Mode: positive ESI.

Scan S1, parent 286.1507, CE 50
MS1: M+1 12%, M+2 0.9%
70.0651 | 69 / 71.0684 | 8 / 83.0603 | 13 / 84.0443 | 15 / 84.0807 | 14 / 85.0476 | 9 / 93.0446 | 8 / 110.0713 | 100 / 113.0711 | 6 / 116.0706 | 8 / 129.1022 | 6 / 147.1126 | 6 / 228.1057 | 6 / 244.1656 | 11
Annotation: Best ion formula, uncertain: C11H20N5O4+. tR 9.9 min.
Annotated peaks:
70.0651 C4H8N+
83.0603 C4H7N2+
84.0443 C4H6NO+
84.0807 C5H10N+
93.0446 C5H5N2+
110.0713 C5H8N3+
113.0711 C5H9N2O+
116.0706 C5H10NO2+
129.1022 C6H13N2O+
147.1126 C6H15N2O2+

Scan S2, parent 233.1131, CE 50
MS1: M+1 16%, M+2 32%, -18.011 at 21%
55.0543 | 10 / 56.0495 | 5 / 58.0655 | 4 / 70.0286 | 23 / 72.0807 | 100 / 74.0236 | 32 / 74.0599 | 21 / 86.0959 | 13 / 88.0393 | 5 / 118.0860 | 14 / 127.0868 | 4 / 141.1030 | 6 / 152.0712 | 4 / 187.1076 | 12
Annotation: [M+H]+ of C9H16N2O5. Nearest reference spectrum Aspartyl-Valine, CC(C)C(NC(=O)C(N)CC(=O)O)C(=O)O; the fit is partial, so an isomer is as likely. Class: Organic acids and derivatives > Carboxylic acids and derivatives. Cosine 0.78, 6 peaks. tR 9.9 min.
Annotated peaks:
70.0286 C3H4NO+
72.0807 C4H10N+
74.0236 C2H4NO2+
118.0860 C5H12NO2+
141.1030 C7H13N2O+ loss of C2H4O4
187.1076 C8H15N2O3+ loss of CH2O2

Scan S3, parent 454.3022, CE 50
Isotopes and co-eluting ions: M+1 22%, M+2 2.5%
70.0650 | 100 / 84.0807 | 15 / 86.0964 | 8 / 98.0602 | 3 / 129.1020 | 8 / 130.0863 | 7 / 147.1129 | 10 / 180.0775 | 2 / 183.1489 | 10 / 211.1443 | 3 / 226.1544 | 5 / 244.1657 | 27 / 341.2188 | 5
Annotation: Ion C22H40N5O5+, likely [M+H]+ of C22H39N5O5; structure open. Likely class: Polypeptides. tR 9.9 min.
Annotated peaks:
70.0650 C4H8N+
84.0807 C5H10N+
86.0964 C5H12N+
129.1020 C6H13N2O+
130.0863 C6H12NO2+
147.1129 C6H15N2O2+
183.1489 C10H19N2O+
226.1544 C11H20N3O2+
244.1657 C11H22N3O3+
341.2188 C16H29N4O4+
Chance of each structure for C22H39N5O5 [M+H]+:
CCC(C)C(N)C(=O)N1CCCC1C(=O)N1CCCC1C(=O)NC(CCCCN)C(=O)O (in silico), p=20%
not listed, p=80%

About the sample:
Species: Escherichia coli
MS platform: Thermo Orbitrap Exploris 240
Sample metadata: treatment: untreated growth control; material: culture supernatant; strain: clinical isolate; time: 2 h; timepoint: 2h; sample source: E coli bacteria medium supernatant
Title: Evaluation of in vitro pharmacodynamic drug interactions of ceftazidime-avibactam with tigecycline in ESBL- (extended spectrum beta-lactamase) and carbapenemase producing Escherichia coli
